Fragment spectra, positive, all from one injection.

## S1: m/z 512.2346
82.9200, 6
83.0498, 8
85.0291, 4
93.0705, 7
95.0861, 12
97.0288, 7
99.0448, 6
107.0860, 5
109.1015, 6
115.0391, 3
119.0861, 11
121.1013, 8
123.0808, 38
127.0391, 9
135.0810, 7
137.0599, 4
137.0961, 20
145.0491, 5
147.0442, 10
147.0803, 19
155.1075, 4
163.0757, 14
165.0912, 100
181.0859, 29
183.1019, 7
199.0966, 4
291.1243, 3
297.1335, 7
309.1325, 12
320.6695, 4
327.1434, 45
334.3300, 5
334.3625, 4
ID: C21H38NO13+; most likely C21H34O13 as [M+NH4]+. No structure assigned. (p = 0.98). tR 3.4 min.
Peak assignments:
- 83.0498: C5H7O+
- 85.0291: C4H5O2+
- 93.0705: C7H9+
- 95.0861: C7H11+
- 97.0288: C5H5O2+
- 99.0448: C5H7O2+
- 107.0860: C8H11+
- 109.1015: C8H13+
- 119.0861: C9H11+
- 123.0808: C8H11O+
- 127.0391: C6H7O3+
- 137.0599: C8H9O2+
- 137.0961: C9H13O+
- 145.0491: C6H9O4+
- 147.0442: C9H7O2+
- 181.0859: C10H13O3+
- 183.1019: C10H15O3+
- 199.0966: C10H15O4+

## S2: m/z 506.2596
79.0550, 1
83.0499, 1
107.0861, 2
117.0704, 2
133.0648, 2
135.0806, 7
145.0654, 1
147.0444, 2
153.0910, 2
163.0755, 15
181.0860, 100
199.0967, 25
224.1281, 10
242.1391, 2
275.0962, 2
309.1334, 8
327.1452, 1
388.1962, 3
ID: Ion formula C23H40NO11+; adduct and structure open. Likely class: Prenol lipids. (p = 0.97). tR 3.5 min.
Peak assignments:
- 181.0860: C10H13O3+
- 199.0967: C10H15O4+
- 224.1281: C12H18NO3+

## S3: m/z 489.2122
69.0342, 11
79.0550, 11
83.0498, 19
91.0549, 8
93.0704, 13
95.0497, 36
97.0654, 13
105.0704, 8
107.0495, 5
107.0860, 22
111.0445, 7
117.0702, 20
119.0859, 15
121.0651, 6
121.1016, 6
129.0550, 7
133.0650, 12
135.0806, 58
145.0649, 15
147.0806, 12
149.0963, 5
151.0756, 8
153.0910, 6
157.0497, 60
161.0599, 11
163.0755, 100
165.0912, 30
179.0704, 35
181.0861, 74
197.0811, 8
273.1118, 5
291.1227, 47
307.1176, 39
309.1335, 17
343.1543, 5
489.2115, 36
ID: Ion formula C26H33O9+; adduct and structure open. This ion alone may not settle the call. (p = 0.95). tR 3.5 min.
Peak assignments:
- 69.0342: C4H5O+
- 79.0550: C6H7+
- 83.0498: C5H7O+
- 91.0549: C7H7+
- 93.0704: C7H9+
- 95.0497: C6H7O+
- 97.0654: C6H9O+
- 105.0704: C8H9+
- 107.0495: C7H7O+
- 107.0860: C8H11+
- 111.0445: C6H7O2+
- 117.0702: C9H9+
- 119.0859: C9H11+
- 121.0651: C8H9O+
- 129.0550: C6H9O3+
- 133.0650: C9H9O+
- 145.0649: C10H9O+
- 151.0756: C9H11O2+
- 153.0910: C9H13O2+
- 157.0497: C7H9O4+
- 161.0599: C10H9O2+
- 179.0704: C10H11O3+
- 181.0861: C10H13O3+
- 197.0811: C10H13O4+
- 273.1118: C16H17O4+
- 291.1227: C16H19O5+ (C10H14O4 lost)
- 307.1176: C16H19O6+ (C10H14O3 lost)
- 309.1335: C16H21O6+ (C10H12O3 lost)
- 343.1543: C20H23O5+ (C6H10O4 lost)
- 489.2115: C26H33O9+ (precursor)

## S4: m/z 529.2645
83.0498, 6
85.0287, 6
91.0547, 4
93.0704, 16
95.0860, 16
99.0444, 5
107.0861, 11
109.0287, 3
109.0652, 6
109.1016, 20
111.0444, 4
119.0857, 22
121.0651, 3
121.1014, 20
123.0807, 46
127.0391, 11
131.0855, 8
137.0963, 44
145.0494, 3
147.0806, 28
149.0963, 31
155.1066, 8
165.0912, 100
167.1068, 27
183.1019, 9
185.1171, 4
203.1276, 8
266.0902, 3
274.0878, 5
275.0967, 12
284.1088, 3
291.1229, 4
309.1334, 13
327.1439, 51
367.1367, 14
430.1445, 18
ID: Ion formula C26H41O11+; adduct and structure open. (p = 0.98). tR 3.6 min.
Peak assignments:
- 83.0498: C5H7O+
- 85.0287: C4H5O2+
- 91.0547: C7H7+
- 93.0704: C7H9+
- 95.0860: C7H11+
- 99.0444: C5H7O2+
- 107.0861: C8H11+
- 109.0652: C7H9O+
- 109.1016: C8H13+
- 111.0444: C6H7O2+
- 119.0857: C9H11+
- 123.0807: C8H11O+
- 127.0391: C6H7O3+
- 131.0855: C10H11+
- 137.0963: C9H13O+
- 155.1066: C9H15O2+
- 183.1019: C10H15O3+
- 185.1171: C10H17O3+
- 203.1276: C10H19O4+
- 275.0967: C8H19O10+
- 291.1229: C16H19O5+
- 309.1334: C16H21O6+
- 327.1439: C16H23O7+

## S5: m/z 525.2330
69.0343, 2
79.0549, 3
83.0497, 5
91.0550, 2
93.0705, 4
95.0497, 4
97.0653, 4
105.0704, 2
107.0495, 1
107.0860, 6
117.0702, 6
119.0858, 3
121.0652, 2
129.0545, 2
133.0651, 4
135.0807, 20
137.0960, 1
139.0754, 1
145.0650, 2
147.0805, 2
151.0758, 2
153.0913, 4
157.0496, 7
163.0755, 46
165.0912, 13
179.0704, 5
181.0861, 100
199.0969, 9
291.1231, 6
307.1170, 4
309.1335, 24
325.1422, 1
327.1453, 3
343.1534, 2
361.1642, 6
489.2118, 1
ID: Ion formula C26H37O11+; adduct and structure open. (p = 0.99). tR 3.5 min.
Peak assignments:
- 83.0497: C5H7O+
- 97.0653: C6H9O+
- 107.0860: C8H11+
- 117.0702: C9H9+
- 133.0651: C9H9O+
- 157.0496: C7H9O4+
- 179.0704: C10H11O3+
- 181.0861: C10H13O3+
- 199.0969: C10H15O4+
- 291.1231: C16H19O5+
- 309.1335: C16H21O6+
- 361.1642: C20H25O6+ (C6H12O5 lost)

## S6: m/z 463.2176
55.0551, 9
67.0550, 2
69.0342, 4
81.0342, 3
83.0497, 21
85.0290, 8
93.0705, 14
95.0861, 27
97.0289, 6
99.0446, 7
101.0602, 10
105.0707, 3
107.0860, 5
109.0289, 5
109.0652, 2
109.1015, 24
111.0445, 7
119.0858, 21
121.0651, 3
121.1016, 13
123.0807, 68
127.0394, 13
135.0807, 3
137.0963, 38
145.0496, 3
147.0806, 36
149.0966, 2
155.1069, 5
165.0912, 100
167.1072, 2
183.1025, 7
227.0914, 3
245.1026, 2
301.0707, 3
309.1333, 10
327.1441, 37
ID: C21H35O11+; most likely C21H34O11 as [M+H]+. No structure assigned. (p = 0.71). tR 3.6 min.
Peak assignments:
- 55.0551: C4H7+
- 83.0497: C5H7O+
- 85.0290: C4H5O2+
- 93.0705: C7H9+
- 95.0861: C7H11+
- 97.0289: C5H5O2+
- 99.0446: C5H7O2+
- 101.0602: C5H9O2+
- 107.0860: C8H11+
- 109.0289: C6H5O2+
- 109.1015: C8H13+
- 111.0445: C6H7O2+
- 119.0858: C9H11+
- 123.0807: C8H11O+
- 127.0394: C6H7O3+
- 137.0963: C9H13O+
- 155.1069: C9H15O2+
- 183.1025: C10H15O3+
- 327.1441: C16H23O7+ (C5H12O4 lost)

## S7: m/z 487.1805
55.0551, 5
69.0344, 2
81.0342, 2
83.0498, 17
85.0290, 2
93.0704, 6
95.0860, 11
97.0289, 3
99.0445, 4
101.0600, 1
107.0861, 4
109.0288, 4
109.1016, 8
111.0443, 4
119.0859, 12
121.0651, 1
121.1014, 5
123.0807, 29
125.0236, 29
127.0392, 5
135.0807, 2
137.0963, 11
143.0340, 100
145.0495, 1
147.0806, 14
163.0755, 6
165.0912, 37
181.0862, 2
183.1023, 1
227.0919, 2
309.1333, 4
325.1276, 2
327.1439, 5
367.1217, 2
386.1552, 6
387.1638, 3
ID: Ion formula C22H31O12+; adduct and structure open. (p = 0.99). tR 3.7 min.
Peak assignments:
- 55.0551: C4H7+
- 83.0498: C5H7O+
- 93.0704: C7H9+
- 95.0860: C7H11+
- 107.0861: C8H11+
- 109.1016: C8H13+
- 119.0859: C9H11+
- 123.0807: C8H11O+
- 125.0236: C6H5O3+
- 127.0392: C6H7O3+
- 137.0963: C9H13O+
- 143.0340: C6H7O4+
- 327.1439: C16H23O7+ (C6H8O5 lost)

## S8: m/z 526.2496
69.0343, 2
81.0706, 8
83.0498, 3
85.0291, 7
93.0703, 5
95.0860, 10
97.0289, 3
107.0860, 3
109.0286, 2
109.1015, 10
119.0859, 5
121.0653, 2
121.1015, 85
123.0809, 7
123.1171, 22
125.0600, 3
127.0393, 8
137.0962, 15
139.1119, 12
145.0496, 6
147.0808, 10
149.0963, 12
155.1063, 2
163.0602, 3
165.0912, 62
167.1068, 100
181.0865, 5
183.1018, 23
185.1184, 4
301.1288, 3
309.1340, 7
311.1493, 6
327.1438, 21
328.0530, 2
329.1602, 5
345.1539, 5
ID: C22H40NO13+; most likely C22H36O13 as [M+NH4]+. No structure assigned. (p = 1.00). tR 3.6 min.
Peak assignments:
- 81.0706: C6H9+
- 85.0291: C4H5O2+
- 93.0703: C7H9+
- 95.0860: C7H11+
- 109.1015: C8H13+
- 119.0859: C9H11+
- 123.0809: C8H11O+
- 123.1171: C9H15+
- 127.0393: C6H7O3+
- 137.0962: C9H13O+
- 139.1119: C9H15O+
- 145.0496: C6H9O4+
- 181.0865: C10H13O3+
- 183.1018: C10H15O3+
- 185.1184: C10H17O3+
- 329.1602: C16H25O7+ (C6H15NO6 lost)
- 345.1539: C16H25O8+ (C6H15NO5 lost)

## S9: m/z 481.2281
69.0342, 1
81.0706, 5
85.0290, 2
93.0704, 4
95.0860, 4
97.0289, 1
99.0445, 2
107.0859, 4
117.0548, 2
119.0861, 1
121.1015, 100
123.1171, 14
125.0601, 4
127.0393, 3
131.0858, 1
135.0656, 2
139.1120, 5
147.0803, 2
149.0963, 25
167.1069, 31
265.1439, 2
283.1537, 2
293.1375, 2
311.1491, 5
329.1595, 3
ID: C21H37O12+; most likely C21H36O12 as [M+H]+. No structure assigned. (p = 0.97). tR 4.1 min.
Peak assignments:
- 81.0706: C6H9+
- 95.0860: C7H11+
- 107.0859: C8H11+
- 123.1171: C9H15+
- 125.0601: C7H9O2+
- 139.1120: C9H15O+

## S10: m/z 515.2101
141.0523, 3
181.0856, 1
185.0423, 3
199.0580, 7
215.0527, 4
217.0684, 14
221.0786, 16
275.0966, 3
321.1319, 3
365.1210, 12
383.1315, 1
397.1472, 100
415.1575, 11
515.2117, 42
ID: C22H36NaO12+; most likely C22H36O12 as [M+Na]+. No structure assigned. (p = 1.00). tR 3.6 min.
Peak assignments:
- 199.0580: C7H12NaO5+
- 215.0527: C7H12NaO6+
- 217.0684: C7H14NaO6+
- 221.0786: C10H14NaO4+
- 365.1210: C16H22NaO8+ (C6H14O4 lost)
- 397.1472: C17H26NaO9+ (C5H10O3 lost)
- 415.1575: C17H28NaO10+ (C5H8O2 lost)
- 515.2117: C22H36NaO12+ (precursor)

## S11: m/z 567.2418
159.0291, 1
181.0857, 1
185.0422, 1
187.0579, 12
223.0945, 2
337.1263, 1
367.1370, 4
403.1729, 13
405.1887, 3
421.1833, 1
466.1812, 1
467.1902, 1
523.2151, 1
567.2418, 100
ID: C26H40NaO12+; most likely C26H40O12 as [M+Na]+. No structure assigned. (p = 0.98). tR 3.8 min.
Peak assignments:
- 159.0291: C6H7O5+
- 181.0857: C10H13O3+
- 185.0422: C6H10NaO5+
- 187.0579: C6H12NaO5+
- 223.0945: C10H16NaO4+
- 337.1263: C15H22NaO7+
- 367.1370: C16H24NaO8+
- 403.1729: C20H28NaO7+ (C6H12O5 lost)
- 405.1887: C20H30NaO7+ (C6H10O5 lost)
- 421.1833: C20H30NaO8+ (C6H10O4 lost)
- 523.2151: C24H36NaO11+ (C2H4O lost)
- 567.2418: C26H40NaO12+ (precursor)

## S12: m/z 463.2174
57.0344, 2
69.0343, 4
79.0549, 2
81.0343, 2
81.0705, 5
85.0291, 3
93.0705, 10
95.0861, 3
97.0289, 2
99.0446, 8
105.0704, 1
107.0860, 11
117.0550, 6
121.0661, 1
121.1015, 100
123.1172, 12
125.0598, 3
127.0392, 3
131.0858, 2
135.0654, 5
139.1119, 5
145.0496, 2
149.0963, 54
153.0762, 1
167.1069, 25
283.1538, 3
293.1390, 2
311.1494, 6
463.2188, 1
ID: Ion formula C21H35O11+; adduct and structure open. (p = 0.96). tR 4.1 min.
Peak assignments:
- 69.0343: C4H5O+
- 81.0705: C6H9+
- 93.0705: C7H9+
- 99.0446: C5H7O2+
- 107.0860: C8H11+
- 117.0550: C5H9O3+
- 123.1172: C9H15+
- 139.1119: C9H15O+
- 311.1494: C16H23O6+ (C5H12O5 lost)
- 463.2188: C21H35O11+ (precursor)

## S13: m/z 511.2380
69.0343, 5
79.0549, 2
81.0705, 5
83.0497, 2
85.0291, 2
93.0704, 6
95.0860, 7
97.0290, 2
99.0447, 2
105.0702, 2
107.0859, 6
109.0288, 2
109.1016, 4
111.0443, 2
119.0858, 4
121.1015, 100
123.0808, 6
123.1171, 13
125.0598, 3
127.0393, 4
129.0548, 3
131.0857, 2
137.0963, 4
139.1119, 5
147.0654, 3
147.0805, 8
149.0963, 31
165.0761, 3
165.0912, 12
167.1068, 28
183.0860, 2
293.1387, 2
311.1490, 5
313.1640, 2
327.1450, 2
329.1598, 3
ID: C22H39O13+; most likely C22H38O13 as [M+H]+. No structure assigned. (p = 0.98). tR 4.0 min.
Peak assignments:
- 69.0343: C4H5O+
- 81.0705: C6H9+
- 93.0704: C7H9+
- 95.0860: C7H11+
- 107.0859: C8H11+
- 119.0858: C9H11+
- 123.0808: C8H11O+
- 123.1171: C9H15+
- 127.0393: C6H7O3+
- 137.0963: C9H13O+
- 139.1119: C9H15O+

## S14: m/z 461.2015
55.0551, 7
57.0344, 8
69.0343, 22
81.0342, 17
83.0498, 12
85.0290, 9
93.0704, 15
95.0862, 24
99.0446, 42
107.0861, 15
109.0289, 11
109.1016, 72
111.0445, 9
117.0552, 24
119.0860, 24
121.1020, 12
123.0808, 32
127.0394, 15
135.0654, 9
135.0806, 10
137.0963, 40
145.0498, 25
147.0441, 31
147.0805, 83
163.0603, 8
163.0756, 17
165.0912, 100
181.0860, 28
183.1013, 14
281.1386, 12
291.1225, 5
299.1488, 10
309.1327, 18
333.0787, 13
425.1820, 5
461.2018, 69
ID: Ion formula C21H33O11+; adduct and structure open. (p = 1.00). tR 3.3 min.
Peak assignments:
- 55.0551: C4H7+
- 57.0344: C3H5O+
- 69.0343: C4H5O+
- 81.0342: C5H5O+
- 83.0498: C5H7O+
- 85.0290: C4H5O2+
- 93.0704: C7H9+
- 95.0862: C7H11+
- 99.0446: C5H7O2+
- 107.0861: C8H11+
- 109.0289: C6H5O2+
- 109.1016: C8H13+
- 111.0445: C6H7O2+
- 117.0552: C5H9O3+
- 119.0860: C9H11+
- 123.0808: C8H11O+
- 127.0394: C6H7O3+
- 137.0963: C9H13O+
- 145.0498: C6H9O4+
- 147.0441: C9H7O2+
- 163.0603: C6H11O5+
- 181.0860: C10H13O3+
- 183.1013: C10H15O3+
- 281.1386: C15H21O5+ (C6H12O6 lost)
- 299.1488: C15H23O6+ (C6H10O5 lost)
- 309.1327: C16H21O6+ (C5H12O5 lost)
- 425.1820: C21H29O9+ (2 H2O lost)
- 461.2018: C21H33O11+ (precursor)

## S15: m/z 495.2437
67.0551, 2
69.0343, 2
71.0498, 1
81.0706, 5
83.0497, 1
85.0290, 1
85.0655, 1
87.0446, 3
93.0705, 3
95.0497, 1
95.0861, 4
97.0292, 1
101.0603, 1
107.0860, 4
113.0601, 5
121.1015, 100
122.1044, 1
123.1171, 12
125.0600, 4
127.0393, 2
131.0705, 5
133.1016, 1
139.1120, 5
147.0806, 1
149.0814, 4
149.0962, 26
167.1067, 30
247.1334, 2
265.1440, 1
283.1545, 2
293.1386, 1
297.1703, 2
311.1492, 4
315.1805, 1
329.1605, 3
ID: C22H39O12+; most likely C22H38O12 as [M+H]+. No structure assigned. (p = 0.86). tR 4.1 min.
Peak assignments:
- 81.0706: C6H9+
- 107.0860: C8H11+
- 113.0601: C6H9O2+
- 123.1171: C9H15+
- 125.0600: C7H9O2+
- 131.0705: C6H11O3+
- 139.1120: C9H15O+
- 149.0814: C6H13O4+

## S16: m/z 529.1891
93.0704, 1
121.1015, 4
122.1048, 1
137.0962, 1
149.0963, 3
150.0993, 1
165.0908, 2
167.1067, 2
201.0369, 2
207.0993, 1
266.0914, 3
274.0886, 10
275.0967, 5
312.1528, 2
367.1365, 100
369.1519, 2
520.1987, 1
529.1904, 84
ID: Ion formula C22H34NaO13+; adduct and structure open. (p = 0.94). tR 4.1 min.
Peak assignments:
- 275.0967: C8H19O10+
- 367.1365: C16H24NaO8+ (C6H10O5 lost)
- 529.1904: C22H34NaO13+ (precursor)

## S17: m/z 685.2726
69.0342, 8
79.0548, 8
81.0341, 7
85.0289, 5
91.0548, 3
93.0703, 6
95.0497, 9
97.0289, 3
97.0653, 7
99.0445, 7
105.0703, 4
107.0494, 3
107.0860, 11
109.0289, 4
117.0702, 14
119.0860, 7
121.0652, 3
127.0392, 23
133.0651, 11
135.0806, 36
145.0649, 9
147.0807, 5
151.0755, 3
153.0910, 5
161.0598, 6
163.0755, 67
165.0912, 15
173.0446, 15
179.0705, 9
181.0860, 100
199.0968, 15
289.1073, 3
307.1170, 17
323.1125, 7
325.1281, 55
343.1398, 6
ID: Ion formula C32H45O16+; adduct and structure open. (p = 0.93). tR 3.3 min.
Peak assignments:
- 69.0342: C4H5O+
- 79.0548: C6H7+
- 81.0341: C5H5O+
- 85.0289: C4H5O2+
- 93.0703: C7H9+
- 95.0497: C6H7O+
- 97.0653: C6H9O+
- 99.0445: C5H7O2+
- 105.0703: C8H9+
- 107.0860: C8H11+
- 117.0702: C9H9+
- 119.0860: C9H11+
- 127.0392: C6H7O3+
- 133.0651: C9H9O+
- 145.0649: C10H9O+
- 153.0910: C9H13O2+
- 161.0598: C10H9O2+
- 173.0446: C7H9O5+
- 179.0705: C10H11O3+
- 181.0860: C10H13O3+
- 199.0968: C10H15O4+
- 307.1170: C16H19O6+
- 323.1125: C16H19O7+
- 325.1281: C16H21O7+
- 343.1398: C16H23O8+

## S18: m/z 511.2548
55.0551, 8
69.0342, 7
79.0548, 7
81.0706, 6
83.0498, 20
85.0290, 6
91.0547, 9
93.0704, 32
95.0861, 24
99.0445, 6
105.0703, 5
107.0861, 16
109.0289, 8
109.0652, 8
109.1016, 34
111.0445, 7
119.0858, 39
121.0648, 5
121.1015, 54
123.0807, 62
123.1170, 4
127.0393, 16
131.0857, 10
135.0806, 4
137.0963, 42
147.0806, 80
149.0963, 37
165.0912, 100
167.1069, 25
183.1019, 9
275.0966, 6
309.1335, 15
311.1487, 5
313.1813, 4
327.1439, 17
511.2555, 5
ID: Ion formula C26H39O10+; adduct and structure open. (p = 0.97). tR 3.9 min.
Peak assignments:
- 55.0551: C4H7+
- 69.0342: C4H5O+
- 79.0548: C6H7+
- 81.0706: C6H9+
- 83.0498: C5H7O+
- 85.0290: C4H5O2+
- 91.0547: C7H7+
- 93.0704: C7H9+
- 95.0861: C7H11+
- 99.0445: C5H7O2+
- 105.0703: C8H9+
- 107.0861: C8H11+
- 109.0289: C6H5O2+
- 109.0652: C7H9O+
- 109.1016: C8H13+
- 111.0445: C6H7O2+
- 119.0858: C9H11+
- 121.0648: C8H9O+
- 123.0807: C8H11O+
- 127.0393: C6H7O3+
- 131.0857: C10H11+
- 137.0963: C9H13O+
- 183.1019: C10H15O3+
- 275.0966: C8H19O10+
- 309.1335: C16H21O6+
- 311.1487: C16H23O6+
- 327.1439: C16H23O7+ (C10H16O3 lost)
- 511.2555: C26H39O10+ (precursor)

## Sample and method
Organism or sample type: Penstemon hirsutus
Acquired on: Orbitrap Fusion
Material: leaf
Setting: botanical garden, adult live plants
Project: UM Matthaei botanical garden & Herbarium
